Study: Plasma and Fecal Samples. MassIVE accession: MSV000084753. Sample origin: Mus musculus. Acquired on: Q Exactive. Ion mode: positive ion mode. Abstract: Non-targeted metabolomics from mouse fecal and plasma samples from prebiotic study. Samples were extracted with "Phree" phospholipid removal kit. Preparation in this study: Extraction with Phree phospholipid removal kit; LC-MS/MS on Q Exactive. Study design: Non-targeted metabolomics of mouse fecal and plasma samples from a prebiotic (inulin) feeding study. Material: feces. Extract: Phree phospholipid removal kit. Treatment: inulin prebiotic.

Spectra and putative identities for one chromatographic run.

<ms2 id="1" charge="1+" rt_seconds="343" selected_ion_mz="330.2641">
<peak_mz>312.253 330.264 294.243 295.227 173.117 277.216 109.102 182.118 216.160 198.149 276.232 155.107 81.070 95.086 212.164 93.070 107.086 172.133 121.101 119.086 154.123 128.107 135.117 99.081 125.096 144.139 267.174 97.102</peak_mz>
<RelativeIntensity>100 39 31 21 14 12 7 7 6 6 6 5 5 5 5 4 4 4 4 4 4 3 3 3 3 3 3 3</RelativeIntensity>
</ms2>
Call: Ion formula C18H36NO4+; adduct and structure open.
Peak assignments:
m/z 81.070 C6H9+
m/z 93.070 C7H9+
m/z 95.086 C7H11+
m/z 109.102 C8H13+
m/z 155.107 C9H15O2+
m/z 173.117 C9H17O3+
m/z 198.149 C11H20NO2+
m/z 212.164 C12H22NO2+
m/z 216.160 C11H22NO3+
m/z 276.232 C18H30NO+ (3 H2O lost)
m/z 277.216 C18H29O2+ (2 H2O + NH3 lost)
m/z 294.243 C18H32NO2+ (2 H2O lost)
m/z 295.227 C18H31O3+ (H2O + NH3 lost)
m/z 312.253 C18H34NO3+ (H2O lost)
m/z 330.264 C18H36NO4+ precursor

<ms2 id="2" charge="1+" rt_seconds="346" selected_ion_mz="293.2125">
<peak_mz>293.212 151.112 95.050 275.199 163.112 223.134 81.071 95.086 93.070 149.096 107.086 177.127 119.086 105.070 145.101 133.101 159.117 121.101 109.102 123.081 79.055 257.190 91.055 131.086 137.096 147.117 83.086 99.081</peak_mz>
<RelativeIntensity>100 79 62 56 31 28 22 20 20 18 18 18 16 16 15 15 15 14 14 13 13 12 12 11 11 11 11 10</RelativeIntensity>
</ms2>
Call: Ion formula C18H29O3+; adduct and structure open.
Peak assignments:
m/z 79.055 C6H7+
m/z 81.071 C6H9+
m/z 83.086 C6H11+
m/z 91.055 C7H7+
m/z 93.070 C7H9+
m/z 95.050 C6H7O+
m/z 95.086 C7H11+
m/z 99.081 C6H11O+
m/z 105.070 C8H9+
m/z 107.086 C8H11+
m/z 109.102 C8H13+
m/z 119.086 C9H11+
m/z 121.101 C9H13+
m/z 123.081 C8H11O+
m/z 131.086 C10H11+
m/z 133.101 C10H13+
m/z 137.096 C9H13O+
m/z 145.101 C11H13+
m/z 147.117 C11H15+
m/z 149.096 C10H13O+
m/z 151.112 C10H15O+
m/z 159.117 C12H15+
m/z 163.112 C11H15O+
m/z 177.127 C12H17O+
m/z 223.134 C13H19O3+ (C5H10 lost)
m/z 257.190 C18H25O+ (2 H2O lost)
m/z 293.212 C18H29O3+ precursor

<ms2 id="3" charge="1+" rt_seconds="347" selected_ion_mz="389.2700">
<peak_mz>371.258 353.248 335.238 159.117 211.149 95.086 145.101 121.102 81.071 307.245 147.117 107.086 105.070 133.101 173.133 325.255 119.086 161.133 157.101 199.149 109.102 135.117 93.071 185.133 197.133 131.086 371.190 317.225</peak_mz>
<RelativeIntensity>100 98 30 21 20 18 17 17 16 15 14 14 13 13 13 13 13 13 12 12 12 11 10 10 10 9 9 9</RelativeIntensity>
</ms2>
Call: Ion formula C24H37O4+; adduct and structure open. Likely class: Steroids and steroid derivatives.
Peak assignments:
m/z 81.071 C6H9+
m/z 93.071 C7H9+
m/z 95.086 C7H11+
m/z 105.070 C8H9+
m/z 107.086 C8H11+
m/z 109.102 C8H13+
m/z 119.086 C9H11+
m/z 121.102 C9H13+
m/z 131.086 C10H11+
m/z 133.101 C10H13+
m/z 135.117 C10H15+
m/z 145.101 C11H13+
m/z 147.117 C11H15+
m/z 157.101 C12H13+
m/z 159.117 C12H15+
m/z 161.133 C12H17+
m/z 173.133 C13H17+
m/z 185.133 C14H17+
m/z 197.133 C15H17+
m/z 199.149 C15H19+
m/z 211.149 C16H19+
m/z 335.238 C24H31O+ (3 H2O lost)
m/z 353.248 C24H33O2+ (2 H2O lost)
m/z 371.258 C24H35O3+ (H2O lost)

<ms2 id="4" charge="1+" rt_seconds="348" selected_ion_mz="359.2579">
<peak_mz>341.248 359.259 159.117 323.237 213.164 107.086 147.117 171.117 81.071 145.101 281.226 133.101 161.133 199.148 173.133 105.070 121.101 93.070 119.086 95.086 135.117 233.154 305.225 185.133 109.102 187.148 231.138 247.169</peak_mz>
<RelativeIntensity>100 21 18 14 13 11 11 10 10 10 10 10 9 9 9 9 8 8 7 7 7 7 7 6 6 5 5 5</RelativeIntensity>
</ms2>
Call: Ion formula C23H35O3+; adduct and structure open.
Peak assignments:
m/z 81.071 C6H9+
m/z 93.070 C7H9+
m/z 95.086 C7H11+
m/z 105.070 C8H9+
m/z 107.086 C8H11+
m/z 109.102 C8H13+
m/z 119.086 C9H11+
m/z 121.101 C9H13+
m/z 133.101 C10H13+
m/z 135.117 C10H15+
m/z 145.101 C11H13+
m/z 147.117 C11H15+
m/z 159.117 C12H15+
m/z 161.133 C12H17+
m/z 171.117 C13H15+
m/z 173.133 C13H17+
m/z 185.133 C14H17+
m/z 187.148 C14H19+
m/z 199.148 C15H19+
m/z 213.164 C16H21+
m/z 231.138 C15H19O2+
m/z 233.154 C15H21O2+
m/z 247.169 C16H23O2+
m/z 281.226 C21H29+ (C2H6O3 lost)
m/z 323.237 C23H31O+ (2 H2O lost)
m/z 341.248 C23H33O2+ (H2O lost)
m/z 359.259 C23H35O3+ precursor

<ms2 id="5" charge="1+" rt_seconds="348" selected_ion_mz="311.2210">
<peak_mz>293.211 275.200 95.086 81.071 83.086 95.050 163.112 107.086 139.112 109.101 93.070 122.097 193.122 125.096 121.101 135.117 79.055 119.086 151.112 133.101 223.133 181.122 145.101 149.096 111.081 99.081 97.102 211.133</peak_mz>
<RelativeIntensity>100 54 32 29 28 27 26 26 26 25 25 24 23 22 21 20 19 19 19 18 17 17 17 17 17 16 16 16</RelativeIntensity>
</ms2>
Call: Ion formula C18H31O4+; adduct and structure open.
Peak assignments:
m/z 79.055 C6H7+
m/z 81.071 C6H9+
m/z 83.086 C6H11+
m/z 93.070 C7H9+
m/z 95.050 C6H7O+
m/z 95.086 C7H11+
m/z 97.102 C7H13+
m/z 99.081 C6H11O+
m/z 107.086 C8H11+
m/z 109.101 C8H13+
m/z 111.081 C7H11O+
m/z 119.086 C9H11+
m/z 121.101 C9H13+
m/z 125.096 C8H13O+
m/z 133.101 C10H13+
m/z 135.117 C10H15+
m/z 139.112 C9H15O+
m/z 145.101 C11H13+
m/z 149.096 C10H13O+
m/z 151.112 C10H15O+
m/z 163.112 C11H15O+
m/z 181.122 C11H17O2+
m/z 193.122 C12H17O2+
m/z 211.133 C12H19O3+
m/z 223.133 C13H19O3+ (C5H12O lost)
m/z 275.200 C18H27O2+ (2 H2O lost)
m/z 293.211 C18H29O3+ (H2O lost)

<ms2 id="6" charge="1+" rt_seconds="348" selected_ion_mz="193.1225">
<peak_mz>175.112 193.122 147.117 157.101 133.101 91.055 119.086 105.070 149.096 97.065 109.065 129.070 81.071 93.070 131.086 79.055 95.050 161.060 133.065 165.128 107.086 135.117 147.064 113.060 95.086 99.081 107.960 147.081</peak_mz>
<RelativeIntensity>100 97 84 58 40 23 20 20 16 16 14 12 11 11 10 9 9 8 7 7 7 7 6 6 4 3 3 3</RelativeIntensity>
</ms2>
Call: Ion formula C12H17O2+; adduct and structure open.
Peak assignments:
m/z 79.055 C6H7+
m/z 81.071 C6H9+
m/z 91.055 C7H7+
m/z 93.070 C7H9+
m/z 95.050 C6H7O+ (C6H10O lost)
m/z 97.065 C6H9O+ (C6H8O lost)
m/z 105.070 C8H9+ (C4H8O2 lost)
m/z 107.086 C8H11+ (C4H6O2 lost)
m/z 109.065 C7H9O+ (C5H8O lost)
m/z 113.060 C6H9O2+ (C6H8 lost)
m/z 119.086 C9H11+ (C3H6O2 lost)
m/z 129.070 C10H9+ (C2H8O2 lost)
m/z 131.086 C10H11+ (C2H6O2 lost)
m/z 133.065 C9H9O+ (C3H8O lost)
m/z 133.101 C10H13+ (C2H4O2 lost)
m/z 135.117 C10H15+ (C2H2O2 lost)
m/z 147.117 C11H15+ (CH2O2 lost)
m/z 149.096 C10H13O+ (C2H4O lost)
m/z 157.101 C12H13+ (2 H2O lost)
m/z 165.128 C11H17O+ (CO lost)
m/z 175.112 C12H15O+ (H2O lost)
m/z 193.122 C12H17O2+ precursor

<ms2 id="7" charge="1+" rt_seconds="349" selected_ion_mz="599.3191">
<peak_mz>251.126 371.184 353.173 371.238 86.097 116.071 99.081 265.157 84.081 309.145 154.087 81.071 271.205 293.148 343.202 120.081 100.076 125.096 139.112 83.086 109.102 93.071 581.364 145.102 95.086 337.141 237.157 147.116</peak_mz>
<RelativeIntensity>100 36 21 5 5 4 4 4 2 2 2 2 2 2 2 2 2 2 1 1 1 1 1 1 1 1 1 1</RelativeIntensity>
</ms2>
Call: No confident match or formula.

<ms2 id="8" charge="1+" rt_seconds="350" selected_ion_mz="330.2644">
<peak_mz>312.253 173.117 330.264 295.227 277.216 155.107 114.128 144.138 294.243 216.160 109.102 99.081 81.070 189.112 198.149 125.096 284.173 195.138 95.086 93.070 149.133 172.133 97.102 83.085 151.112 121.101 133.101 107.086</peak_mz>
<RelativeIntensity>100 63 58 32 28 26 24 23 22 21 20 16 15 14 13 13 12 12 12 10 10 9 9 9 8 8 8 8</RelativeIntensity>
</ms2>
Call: Ion formula C18H36NO4+; adduct and structure open.
Peak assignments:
m/z 81.070 C6H9+
m/z 83.085 C6H11+
m/z 93.070 C7H9+
m/z 95.086 C7H11+
m/z 97.102 C7H13+
m/z 99.081 C6H11O+
m/z 107.086 C8H11+
m/z 109.102 C8H13+
m/z 114.128 C7H16N+
m/z 121.101 C9H13+
m/z 125.096 C8H13O+
m/z 133.101 C10H13+
m/z 144.138 C8H18NO+
m/z 149.133 C11H17+
m/z 151.112 C10H15O+
m/z 155.107 C9H15O2+
m/z 172.133 C9H18NO2+
m/z 173.117 C9H17O3+
m/z 189.112 C9H17O4+
m/z 198.149 C11H20NO2+
m/z 216.160 C11H22NO3+
m/z 277.216 C18H29O2+ (2 H2O + NH3 lost)
m/z 294.243 C18H32NO2+ (2 H2O lost)
m/z 295.227 C18H31O3+ (H2O + NH3 lost)
m/z 312.253 C18H34NO3+ (H2O lost)
m/z 330.264 C18H36NO4+ precursor

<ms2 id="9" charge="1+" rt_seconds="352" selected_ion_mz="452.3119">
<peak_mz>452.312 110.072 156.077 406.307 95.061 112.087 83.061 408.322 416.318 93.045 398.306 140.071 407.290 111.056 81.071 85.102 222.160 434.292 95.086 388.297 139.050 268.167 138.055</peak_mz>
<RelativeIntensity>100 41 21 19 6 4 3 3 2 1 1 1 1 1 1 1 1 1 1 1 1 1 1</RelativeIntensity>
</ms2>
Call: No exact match. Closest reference: FA 14:1 amide of histidine ([M+H]+ 364.2595), shifted by +88.0524 (+C4H8O2). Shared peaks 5, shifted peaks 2. So [M+H]+ of C24H41N3O5. The scaffold is a hypothesis.
Peak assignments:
m/z 83.061 C4H7N2+
m/z 93.045 C5H5N2+
m/z 95.061 C5H7N2+
m/z 95.086 C7H11+
m/z 110.072 C5H8N3+
m/z 156.077 C6H10N3O2+
m/z 406.307 C23H40N3O3+ (CH2O2 lost)
m/z 452.312 C24H42N3O5+ precursor

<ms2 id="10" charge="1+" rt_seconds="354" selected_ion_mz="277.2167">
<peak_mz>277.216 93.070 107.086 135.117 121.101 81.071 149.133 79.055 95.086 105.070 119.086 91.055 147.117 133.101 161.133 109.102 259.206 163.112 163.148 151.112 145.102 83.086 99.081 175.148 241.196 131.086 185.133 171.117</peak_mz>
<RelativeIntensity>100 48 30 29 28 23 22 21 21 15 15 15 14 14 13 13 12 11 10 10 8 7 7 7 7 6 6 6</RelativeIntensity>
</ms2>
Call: Ion formula C18H29O2+; adduct and structure open.
Peak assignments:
m/z 79.055 C6H7+
m/z 81.071 C6H9+
m/z 83.086 C6H11+
m/z 91.055 C7H7+
m/z 93.070 C7H9+
m/z 95.086 C7H11+
m/z 99.081 C6H11O+
m/z 105.070 C8H9+
m/z 107.086 C8H11+
m/z 109.102 C8H13+
m/z 119.086 C9H11+
m/z 121.101 C9H13+
m/z 131.086 C10H11+
m/z 133.101 C10H13+
m/z 135.117 C10H15+
m/z 145.102 C11H13+
m/z 147.117 C11H15+
m/z 149.133 C11H17+
m/z 151.112 C10H15O+
m/z 161.133 C12H17+
m/z 163.112 C11H15O+
m/z 163.148 C12H19+
m/z 175.148 C13H19+
m/z 241.196 C18H25+ (2 H2O lost)
m/z 259.206 C18H27O+ (H2O lost)
m/z 277.216 C18H29O2+ precursor

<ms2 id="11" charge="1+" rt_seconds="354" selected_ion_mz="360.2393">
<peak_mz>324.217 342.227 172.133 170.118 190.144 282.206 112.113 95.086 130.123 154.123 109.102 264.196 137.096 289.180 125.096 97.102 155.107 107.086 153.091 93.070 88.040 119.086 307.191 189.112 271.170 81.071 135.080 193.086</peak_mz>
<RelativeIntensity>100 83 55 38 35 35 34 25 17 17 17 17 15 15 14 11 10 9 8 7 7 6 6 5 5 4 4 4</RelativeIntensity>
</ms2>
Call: Ion C18H34NO6+, likely [M+H]+ of C18H33NO6; structure open.
Peak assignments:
m/z 81.071 C6H9+
m/z 88.040 C3H6NO2+
m/z 93.070 C7H9+
m/z 95.086 C7H11+
m/z 97.102 C7H13+
m/z 107.086 C8H11+
m/z 109.102 C8H13+
m/z 112.113 C7H14N+
m/z 119.086 C9H11+
m/z 125.096 C8H13O+
m/z 130.123 C7H16NO+
m/z 135.080 C9H11O+
m/z 137.096 C9H13O+
m/z 153.091 C9H13O2+
m/z 154.123 C9H16NO+
m/z 155.107 C9H15O2+
m/z 170.118 C9H16NO2+
m/z 172.133 C9H18NO2+
m/z 189.112 C9H17O4+
m/z 190.144 C9H20NO3+
m/z 193.086 C11H13O3+
m/z 264.196 C16H26NO2+ (C2H8O4 lost)
m/z 271.170 C18H23O2+ (H11NO4 lost)
m/z 282.206 C16H28NO3+ (C2H6O3 lost)
m/z 289.180 C18H25O3+ (H9NO3 lost)
m/z 307.191 C18H27O4+ (2 H2O + NH3 lost)
m/z 324.217 C18H30NO4+ (2 H2O lost)
m/z 342.227 C18H32NO5+ (H2O lost)

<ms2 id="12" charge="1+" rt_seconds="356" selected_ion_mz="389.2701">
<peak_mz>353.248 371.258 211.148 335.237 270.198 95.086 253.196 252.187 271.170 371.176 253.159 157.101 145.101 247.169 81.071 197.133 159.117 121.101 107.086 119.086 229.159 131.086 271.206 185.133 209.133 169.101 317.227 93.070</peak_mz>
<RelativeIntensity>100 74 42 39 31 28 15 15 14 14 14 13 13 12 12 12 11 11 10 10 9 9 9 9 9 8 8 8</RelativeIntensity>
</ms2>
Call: Ion formula C24H37O4+; adduct and structure open.
Peak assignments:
m/z 81.071 C6H9+
m/z 93.070 C7H9+
m/z 95.086 C7H11+
m/z 107.086 C8H11+
m/z 119.086 C9H11+
m/z 121.101 C9H13+
m/z 131.086 C10H11+
m/z 145.101 C11H13+
m/z 157.101 C12H13+
m/z 159.117 C12H15+
m/z 169.101 C13H13+
m/z 185.133 C14H17+
m/z 197.133 C15H17+
m/z 209.133 C16H17+
m/z 211.148 C16H19+
m/z 229.159 C16H21O+
m/z 247.169 C16H23O2+
m/z 252.187 C19H24+•
m/z 253.196 C19H25+
m/z 270.198 C19H26O+•
m/z 271.170 C18H23O2+
m/z 271.206 C19H27O+
m/z 317.227 C24H29+ (H8O4 lost)
m/z 335.237 C24H31O+ (3 H2O lost)
m/z 353.248 C24H33O2+ (2 H2O lost)
m/z 371.258 C24H35O3+ (H2O lost)

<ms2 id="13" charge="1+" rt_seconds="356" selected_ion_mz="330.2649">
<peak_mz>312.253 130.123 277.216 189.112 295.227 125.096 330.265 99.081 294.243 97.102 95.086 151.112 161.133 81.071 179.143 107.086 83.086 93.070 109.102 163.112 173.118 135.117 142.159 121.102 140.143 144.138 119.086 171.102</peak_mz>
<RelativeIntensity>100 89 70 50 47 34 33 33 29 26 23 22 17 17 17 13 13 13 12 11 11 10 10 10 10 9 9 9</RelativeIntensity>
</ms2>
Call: Ion formula C18H36NO4+; adduct and structure open.
Peak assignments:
m/z 81.071 C6H9+
m/z 83.086 C6H11+
m/z 93.070 C7H9+
m/z 95.086 C7H11+
m/z 97.102 C7H13+
m/z 99.081 C6H11O+
m/z 107.086 C8H11+
m/z 109.102 C8H13+
m/z 119.086 C9H11+
m/z 121.102 C9H13+
m/z 125.096 C8H13O+
m/z 135.117 C10H15+
m/z 151.112 C10H15O+
m/z 161.133 C12H17+
m/z 163.112 C11H15O+
m/z 171.102 C9H15O3+
m/z 173.118 C9H17O3+
m/z 179.143 C12H19O+
m/z 189.112 C9H17O4+
m/z 277.216 C18H29O2+ (2 H2O + NH3 lost)
m/z 294.243 C18H32NO2+ (2 H2O lost)
m/z 295.227 C18H31O3+ (H2O + NH3 lost)
m/z 312.253 C18H34NO3+ (H2O lost)
m/z 330.265 C18H36NO4+ precursor

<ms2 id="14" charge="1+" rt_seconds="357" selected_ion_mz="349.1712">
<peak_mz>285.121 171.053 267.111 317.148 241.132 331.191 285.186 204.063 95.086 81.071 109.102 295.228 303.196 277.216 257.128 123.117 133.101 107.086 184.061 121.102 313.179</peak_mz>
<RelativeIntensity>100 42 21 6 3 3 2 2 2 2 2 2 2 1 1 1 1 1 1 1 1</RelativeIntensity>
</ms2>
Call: Unknown.

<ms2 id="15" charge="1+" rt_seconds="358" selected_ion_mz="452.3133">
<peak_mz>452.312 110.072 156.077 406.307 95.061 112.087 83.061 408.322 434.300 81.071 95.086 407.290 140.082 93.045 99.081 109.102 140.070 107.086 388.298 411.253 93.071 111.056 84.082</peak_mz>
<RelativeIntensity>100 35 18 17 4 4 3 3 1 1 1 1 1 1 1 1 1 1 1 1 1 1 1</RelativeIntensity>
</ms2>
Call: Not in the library, but it fragments like FA 14:1 amide of histidine offset by +88.0524 = +C4H8O2. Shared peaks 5, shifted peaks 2. Ion C24H42N3O5+, neutral C24H41N3O5. The formula is firmer than the structure.
Peak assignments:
m/z 83.061 C4H7N2+
m/z 93.045 C5H5N2+
m/z 95.061 C5H7N2+
m/z 95.086 C7H11+
m/z 110.072 C5H8N3+
m/z 156.077 C6H10N3O2+
m/z 406.307 C23H40N3O3+ (CH2O2 lost)
m/z 452.312 C24H42N3O5+ precursor

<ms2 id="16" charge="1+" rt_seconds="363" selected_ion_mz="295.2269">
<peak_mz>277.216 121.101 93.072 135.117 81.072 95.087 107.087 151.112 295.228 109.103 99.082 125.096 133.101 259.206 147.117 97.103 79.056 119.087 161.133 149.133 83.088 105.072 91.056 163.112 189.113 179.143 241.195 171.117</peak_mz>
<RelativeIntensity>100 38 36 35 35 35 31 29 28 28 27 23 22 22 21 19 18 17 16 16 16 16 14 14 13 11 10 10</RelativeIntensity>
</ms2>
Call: Ion formula C18H31O3+; adduct and structure open.
Peak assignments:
m/z 121.101 C9H13+
m/z 125.096 C8H13O+
m/z 133.101 C10H13+
m/z 135.117 C10H15+
m/z 147.117 C11H15+
m/z 149.133 C11H17+
m/z 151.112 C10H15O+
m/z 161.133 C12H17+
m/z 163.112 C11H15O+
m/z 179.143 C12H19O+
m/z 241.195 C18H25+ (3 H2O lost)
m/z 259.206 C18H27O+ (2 H2O lost)
m/z 277.216 C18H29O2+ (H2O lost)
m/z 295.228 C18H31O3+ precursor

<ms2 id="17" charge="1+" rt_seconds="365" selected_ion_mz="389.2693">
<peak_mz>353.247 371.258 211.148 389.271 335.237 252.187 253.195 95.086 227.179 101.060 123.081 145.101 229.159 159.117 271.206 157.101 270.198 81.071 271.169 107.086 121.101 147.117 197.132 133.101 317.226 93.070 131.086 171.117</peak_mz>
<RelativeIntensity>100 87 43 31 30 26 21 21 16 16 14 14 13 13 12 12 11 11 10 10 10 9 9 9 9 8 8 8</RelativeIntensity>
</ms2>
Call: Ion formula C24H37O4+; adduct and structure open.
Peak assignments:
m/z 81.071 C6H9+
m/z 93.070 C7H9+
m/z 95.086 C7H11+
m/z 101.060 C5H9O2+
m/z 107.086 C8H11+
m/z 121.101 C9H13+
m/z 123.081 C8H11O+
m/z 131.086 C10H11+
m/z 133.101 C10H13+
m/z 145.101 C11H13+
m/z 147.117 C11H15+
m/z 157.101 C12H13+
m/z 159.117 C12H15+
m/z 171.117 C13H15+
m/z 197.132 C15H17+
m/z 211.148 C16H19+
m/z 227.179 C17H23+
m/z 229.159 C16H21O+
m/z 252.187 C19H24+•
m/z 253.195 C19H25+
m/z 270.198 C19H26O+•
m/z 271.169 C18H23O2+
m/z 271.206 C19H27O+
m/z 317.226 C24H29+ (H8O4 lost)
m/z 335.237 C24H31O+ (3 H2O lost)
m/z 353.247 C24H33O2+ (2 H2O lost)
m/z 371.258 C24H35O3+ (H2O lost)
m/z 389.271 C24H37O4+ precursor

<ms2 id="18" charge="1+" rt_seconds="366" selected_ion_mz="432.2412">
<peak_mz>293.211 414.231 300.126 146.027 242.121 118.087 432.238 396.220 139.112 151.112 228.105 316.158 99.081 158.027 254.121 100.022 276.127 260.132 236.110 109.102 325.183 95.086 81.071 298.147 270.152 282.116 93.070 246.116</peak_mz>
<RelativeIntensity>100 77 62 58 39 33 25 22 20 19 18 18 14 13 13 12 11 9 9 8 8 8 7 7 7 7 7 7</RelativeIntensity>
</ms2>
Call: Ion C21H38NO6S+, likely [M+H]+ of C21H37NO6S; structure open.
Peak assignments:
m/z 81.071 C6H9+
m/z 93.070 C7H9+
m/z 95.086 C7H11+
m/z 99.081 C6H11O+
m/z 100.022 C4H6NS+
m/z 109.102 C8H13+
m/z 118.087 C5H12NO2+
m/z 139.112 C9H15O+
m/z 146.027 C5H8NO2S+
m/z 151.112 C10H15O+
m/z 158.027 C6H8NO2S+
m/z 228.105 C11H18NO2S+
m/z 236.110 C13H18NOS+
m/z 242.121 C12H20NO2S+
m/z 246.116 C11H20NO3S+
m/z 254.121 C13H20NO2S+
m/z 260.132 C12H22NO3S+
m/z 270.152 C14H24NO2S+
m/z 276.127 C12H22NO4S+
m/z 293.211 C18H29O3+
m/z 298.147 C15H24NO3S+
m/z 300.126 C14H22NO4S+
m/z 316.158 C15H26NO4S+
m/z 325.183 C18H29O3S+
m/z 396.220 C21H34NO4S+ (2 H2O lost)
m/z 414.231 C21H36NO5S+ (H2O lost)
m/z 432.238 C21H38NO6S+ precursor

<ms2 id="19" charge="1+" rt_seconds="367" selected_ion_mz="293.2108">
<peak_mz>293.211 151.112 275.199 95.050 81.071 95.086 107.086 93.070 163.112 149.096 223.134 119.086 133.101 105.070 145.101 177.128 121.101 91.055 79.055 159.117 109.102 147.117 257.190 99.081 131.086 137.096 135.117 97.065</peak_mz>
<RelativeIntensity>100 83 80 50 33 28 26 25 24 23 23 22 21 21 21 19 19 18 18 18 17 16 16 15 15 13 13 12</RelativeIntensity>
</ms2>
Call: Ion formula C18H29O3+; adduct and structure open.
Peak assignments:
m/z 79.055 C6H7+
m/z 81.071 C6H9+
m/z 91.055 C7H7+
m/z 93.070 C7H9+
m/z 95.050 C6H7O+
m/z 95.086 C7H11+
m/z 97.065 C6H9O+
m/z 99.081 C6H11O+
m/z 105.070 C8H9+
m/z 107.086 C8H11+
m/z 109.102 C8H13+
m/z 119.086 C9H11+
m/z 121.101 C9H13+
m/z 131.086 C10H11+
m/z 133.101 C10H13+
m/z 135.117 C10H15+
m/z 137.096 C9H13O+
m/z 145.101 C11H13+
m/z 147.117 C11H15+
m/z 149.096 C10H13O+
m/z 151.112 C10H15O+
m/z 159.117 C12H15+
m/z 163.112 C11H15O+
m/z 177.128 C12H17O+
m/z 223.134 C13H19O3+ (C5H10 lost)
m/z 257.190 C18H25O+ (2 H2O lost)
m/z 293.211 C18H29O3+ precursor

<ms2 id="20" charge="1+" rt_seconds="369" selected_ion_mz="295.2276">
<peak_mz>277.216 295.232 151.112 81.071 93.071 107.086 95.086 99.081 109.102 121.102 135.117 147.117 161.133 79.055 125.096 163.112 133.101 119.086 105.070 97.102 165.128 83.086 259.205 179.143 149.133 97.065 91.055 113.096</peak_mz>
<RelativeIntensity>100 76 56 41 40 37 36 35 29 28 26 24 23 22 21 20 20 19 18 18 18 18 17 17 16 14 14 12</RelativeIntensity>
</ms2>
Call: [M+H]+ of C18H30O3. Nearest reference: FA 18:3;O; the fit is partial.
Peak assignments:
m/z 79.055 C6H7+
m/z 81.071 C6H9+
m/z 83.086 C6H11+
m/z 91.055 C7H7+
m/z 93.071 C7H9+
m/z 95.086 C7H11+
m/z 97.065 C6H9O+
m/z 97.102 C7H13+
m/z 99.081 C6H11O+
m/z 105.070 C8H9+
m/z 107.086 C8H11+
m/z 109.102 C8H13+
m/z 119.086 C9H11+
m/z 121.102 C9H13+
m/z 133.101 C10H13+
m/z 135.117 C10H15+
m/z 147.117 C11H15+
m/z 149.133 C11H17+
m/z 151.112 C10H15O+
m/z 161.133 C12H17+
m/z 163.112 C11H15O+
m/z 165.128 C11H17O+
m/z 179.143 C12H19O+
m/z 259.205 C18H27O+ (2 H2O lost)
m/z 277.216 C18H29O2+ (H2O lost)
